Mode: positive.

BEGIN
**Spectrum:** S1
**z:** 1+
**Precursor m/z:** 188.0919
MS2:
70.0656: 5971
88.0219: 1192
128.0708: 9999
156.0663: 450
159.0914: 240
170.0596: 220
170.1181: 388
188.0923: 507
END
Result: C8H14NO4+; most likely C8H13NO4 as [M+H]+. No structure assigned. Observed at 49 s.
Ranked candidates for C8H13NO4 [M+H]+: 0.14 methyl 1-(2-hydroxyacetyl)pyrrolidine-2-carboxylate, COC(=O)C1CCCN1C(=O)CO | 0.86 something else
Assigned peaks: m/z 188.0923 C8H14NO4+ (precursor) | m/z 156.0663 C7H10NO3+ | m/z 128.0708 C6H10NO2+ | m/z 70.0656 C4H8N+

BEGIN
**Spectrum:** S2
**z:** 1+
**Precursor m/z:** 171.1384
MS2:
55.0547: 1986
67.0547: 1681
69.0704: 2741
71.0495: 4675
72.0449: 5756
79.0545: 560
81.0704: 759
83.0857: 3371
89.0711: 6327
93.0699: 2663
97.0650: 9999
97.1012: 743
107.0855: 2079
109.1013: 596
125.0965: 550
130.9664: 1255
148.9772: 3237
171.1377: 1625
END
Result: The ion is C10H19O2+. Observed at 153 s.
Assigned peaks: m/z 171.1377 C10H19O2+ (precursor) | m/z 125.0965 C8H13O+ | m/z 109.1013 C8H13+ | m/z 107.0855 C8H11+ | m/z 97.1012 C7H13+ | m/z 97.0650 C6H9O+ | m/z 93.0699 C7H9+ | m/z 83.0857 C6H11+ | m/z 81.0704 C6H9+ | m/z 79.0545 C6H7+ | m/z 71.0495 C4H7O+ | m/z 69.0704 C5H9+ | m/z 67.0547 C5H7+ | m/z 55.0547 C4H7+

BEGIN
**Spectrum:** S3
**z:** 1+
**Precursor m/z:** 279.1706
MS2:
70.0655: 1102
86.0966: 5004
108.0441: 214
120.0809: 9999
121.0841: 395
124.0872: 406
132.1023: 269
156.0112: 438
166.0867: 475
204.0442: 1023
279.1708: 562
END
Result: Level 2: H-Phe-Leu-OH | C15H22N2O3 | [M+H]+ | CC(C)CC(NC(=O)C(N)Cc1ccccc1)C(=O)O Could also be Phenylalanylisoleucine (CCC(C)C(NC(=O)C(N)Cc1ccccc1)C(=O)O). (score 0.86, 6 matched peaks). Observed at 163 s.
Assigned peaks: m/z 279.1708 C15H23N2O3+ (precursor) | m/z 132.1023 C6H14NO2+ | m/z 120.0809 C8H10N+ | m/z 86.0966 C5H12N+ | m/z 70.0655 C4H8N+

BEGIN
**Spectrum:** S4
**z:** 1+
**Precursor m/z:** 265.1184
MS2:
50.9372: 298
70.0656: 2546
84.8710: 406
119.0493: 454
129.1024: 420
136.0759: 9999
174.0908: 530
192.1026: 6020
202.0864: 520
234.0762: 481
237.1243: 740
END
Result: The ion is C13H17N2O4+. Observed at 164 s.
Assigned peaks: m/z 237.1243 C12H17N2O3+ | m/z 234.0762 C12H12NO4+ | m/z 202.0864 C12H12NO2+ | m/z 192.1026 C11H14NO2+ | m/z 174.0908 C11H12NO+ | m/z 136.0759 C8H10NO+ | m/z 129.1024 C6H13N2O+ | m/z 119.0493 C8H7O+ | m/z 70.0656 C4H8N+

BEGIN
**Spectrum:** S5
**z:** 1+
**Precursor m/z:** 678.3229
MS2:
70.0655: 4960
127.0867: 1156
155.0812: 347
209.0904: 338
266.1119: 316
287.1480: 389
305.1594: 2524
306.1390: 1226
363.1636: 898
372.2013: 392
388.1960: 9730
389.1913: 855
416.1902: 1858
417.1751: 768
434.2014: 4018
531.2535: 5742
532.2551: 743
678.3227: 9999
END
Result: C32H45N7NaO8+; most likely C32H45N7O8 as [M+Na]+. No structure assigned. Observed at 168 s.
Assigned peaks: m/z 678.3227 C32H45N7NaO8+ (precursor) | m/z 531.2535 C23H36N6NaO7+ | m/z 417.1751 C18H26N4NaO6+ | m/z 306.1390 C8H21N5NaO6+ | m/z 127.0867 C6H11N2O+ | m/z 70.0655 C4H8N+

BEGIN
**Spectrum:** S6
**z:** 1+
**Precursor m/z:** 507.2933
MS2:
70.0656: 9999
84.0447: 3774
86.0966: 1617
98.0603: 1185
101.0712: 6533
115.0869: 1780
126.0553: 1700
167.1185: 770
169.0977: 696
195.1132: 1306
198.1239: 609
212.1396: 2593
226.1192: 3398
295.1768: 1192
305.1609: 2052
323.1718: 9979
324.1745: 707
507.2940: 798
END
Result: C24H39N6O6+; most likely C24H38N6O6 as [M+H]+. No structure assigned. Likely class: Carboxylic acids and derivatives. Observed at 192 s.
Assigned peaks: m/z 507.2940 C24H39N6O6+ (precursor) | m/z 323.1718 C15H23N4O4+ | m/z 305.1609 C15H21N4O3+ | m/z 295.1768 C14H23N4O3+ | m/z 226.1192 C10H16N3O3+ | m/z 212.1396 C10H18N3O2+ | m/z 198.1239 C9H16N3O2+ | m/z 195.1132 C10H15N2O2+ | m/z 169.0977 C8H13N2O2+ | m/z 167.1185 C9H15N2O+ | m/z 126.0553 C6H8NO2+ | m/z 115.0869 C5H11N2O+ | m/z 101.0712 C4H9N2O+ | m/z 98.0603 C5H8NO+ | m/z 86.0966 C5H12N+ | m/z 84.0447 C4H6NO+ | m/z 70.0656 C4H8N+

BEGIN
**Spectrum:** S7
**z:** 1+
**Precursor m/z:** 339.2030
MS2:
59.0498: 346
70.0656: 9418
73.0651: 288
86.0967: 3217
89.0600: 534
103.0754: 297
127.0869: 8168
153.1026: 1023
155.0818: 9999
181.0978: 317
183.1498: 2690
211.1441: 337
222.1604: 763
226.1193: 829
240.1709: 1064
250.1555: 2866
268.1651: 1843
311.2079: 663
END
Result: C16H27N4O4+; most likely C16H26N4O4 as [M+H]+. No structure assigned. Likely class: Carboxylic acids and derivatives. Observed at 201 s.
Assigned peaks: m/z 311.2079 C15H27N4O3+ | m/z 268.1651 C13H22N3O3+ | m/z 250.1555 C13H20N3O2+ | m/z 240.1709 C12H22N3O2+ | m/z 226.1193 C10H16N3O3+ | m/z 222.1604 C12H20N3O+ | m/z 183.1498 C10H19N2O+ | m/z 155.0818 C7H11N2O2+ | m/z 153.1026 C8H13N2O+ | m/z 127.0869 C6H11N2O+ | m/z 86.0967 C5H12N+ | m/z 70.0656 C4H8N+

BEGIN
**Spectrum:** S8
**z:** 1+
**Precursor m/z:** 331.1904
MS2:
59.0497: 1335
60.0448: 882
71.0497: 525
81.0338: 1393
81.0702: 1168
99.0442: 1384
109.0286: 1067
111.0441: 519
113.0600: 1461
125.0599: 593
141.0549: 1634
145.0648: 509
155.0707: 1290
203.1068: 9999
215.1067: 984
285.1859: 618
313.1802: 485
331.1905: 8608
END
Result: The ion is C20H27O4+. Observed at 277 s.
Assigned peaks: m/z 331.1905 C20H27O4+ (precursor) | m/z 313.1802 C20H25O3+ | m/z 285.1859 C19H25O2+ | m/z 215.1067 C14H15O2+ | m/z 203.1068 C13H15O2+ | m/z 155.0707 C8H11O3+ | m/z 145.0648 C10H9O+ | m/z 141.0549 C7H9O3+ | m/z 125.0599 C7H9O2+ | m/z 113.0600 C6H9O2+ | m/z 111.0441 C6H7O2+ | m/z 109.0286 C6H5O2+ | m/z 99.0442 C5H7O2+ | m/z 81.0702 C6H9+ | m/z 81.0338 C5H5O+ | m/z 71.0497 C4H7O+ | m/z 59.0497 C3H7O+

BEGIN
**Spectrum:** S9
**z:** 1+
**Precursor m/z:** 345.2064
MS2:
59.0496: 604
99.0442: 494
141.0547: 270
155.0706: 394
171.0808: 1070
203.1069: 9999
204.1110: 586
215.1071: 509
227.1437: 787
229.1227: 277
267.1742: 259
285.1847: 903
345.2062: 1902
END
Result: The ion is C21H29O4+. Likely class: Prenol lipids. Observed at 323 s.
Assigned peaks: m/z 345.2062 C21H29O4+ (precursor) | m/z 285.1847 C19H25O2+ | m/z 227.1437 C16H19O+ | m/z 215.1071 C14H15O2+ | m/z 203.1069 C13H15O2+ | m/z 171.0808 C12H11O+ | m/z 99.0442 C5H7O2+ | m/z 59.0496 C3H7O+

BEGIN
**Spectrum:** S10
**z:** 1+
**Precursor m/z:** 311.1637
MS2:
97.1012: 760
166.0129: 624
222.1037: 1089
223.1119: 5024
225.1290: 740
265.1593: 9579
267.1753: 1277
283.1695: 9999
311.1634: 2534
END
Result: The ion is C20H23O3+. Observed at 380 s.
Assigned peaks: m/z 311.1634 C20H23O3+ (precursor) | m/z 283.1695 C19H23O2+ | m/z 267.1753 C19H23O+ | m/z 265.1593 C19H21O+ | m/z 223.1119 C16H15O+ | m/z 222.1037 C16H14O+• | m/z 97.1012 C7H13+

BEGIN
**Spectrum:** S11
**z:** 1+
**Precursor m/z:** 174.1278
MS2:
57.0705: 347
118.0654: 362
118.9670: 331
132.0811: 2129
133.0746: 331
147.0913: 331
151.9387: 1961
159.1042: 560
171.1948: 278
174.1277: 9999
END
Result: The ion is C12H16N+. Observed at 564 s.
Assigned peaks: m/z 174.1277 C12H16N+ (precursor) | m/z 159.1042 C11H13N+• | m/z 132.0811 C9H10N+ | m/z 118.0654 C8H8N+ | m/z 57.0705 C4H9+

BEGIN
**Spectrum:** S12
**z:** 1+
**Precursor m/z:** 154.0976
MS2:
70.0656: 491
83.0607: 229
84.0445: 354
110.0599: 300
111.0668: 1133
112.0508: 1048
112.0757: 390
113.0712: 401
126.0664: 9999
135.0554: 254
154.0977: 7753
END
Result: The ion is C7H12N3O+. Observed at 703 s.
Assigned peaks: m/z 154.0977 C7H12N3O+ (precursor) | m/z 126.0664 C5H8N3O+ | m/z 113.0712 C5H9N2O+ | m/z 112.0508 C4H6N3O+ | m/z 70.0656 C4H8N+

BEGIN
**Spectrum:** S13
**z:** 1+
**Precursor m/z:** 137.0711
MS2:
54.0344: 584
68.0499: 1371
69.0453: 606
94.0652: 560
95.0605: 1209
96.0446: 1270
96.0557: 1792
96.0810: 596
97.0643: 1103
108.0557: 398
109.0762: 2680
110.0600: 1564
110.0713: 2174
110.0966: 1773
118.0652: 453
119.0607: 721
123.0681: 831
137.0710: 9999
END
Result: The ion is C7H9N2O+. Observed at 704 s.
Assigned peaks: m/z 137.0710 C7H9N2O+ (precursor) | m/z 119.0607 C7H7N2+ | m/z 110.0600 C6H8NO+ | m/z 109.0762 C6H9N2+ | m/z 97.0643 C6H9O+ | m/z 96.0446 C5H6NO+ | m/z 95.0605 C5H7N2+ | m/z 94.0652 C6H8N+ | m/z 69.0453 C3H5N2+ | m/z 68.0499 C4H6N+ | m/z 54.0344 C3H4N+

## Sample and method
Sample origin: Homo sapiens
Mass spectrometer: Q Exactive
Run details: extract: 80% methanol; time: 10:00 h; material: saliva
Dataset: SEED - Saliva Dataset
Keywords: saliva, human, SEED
MassIVE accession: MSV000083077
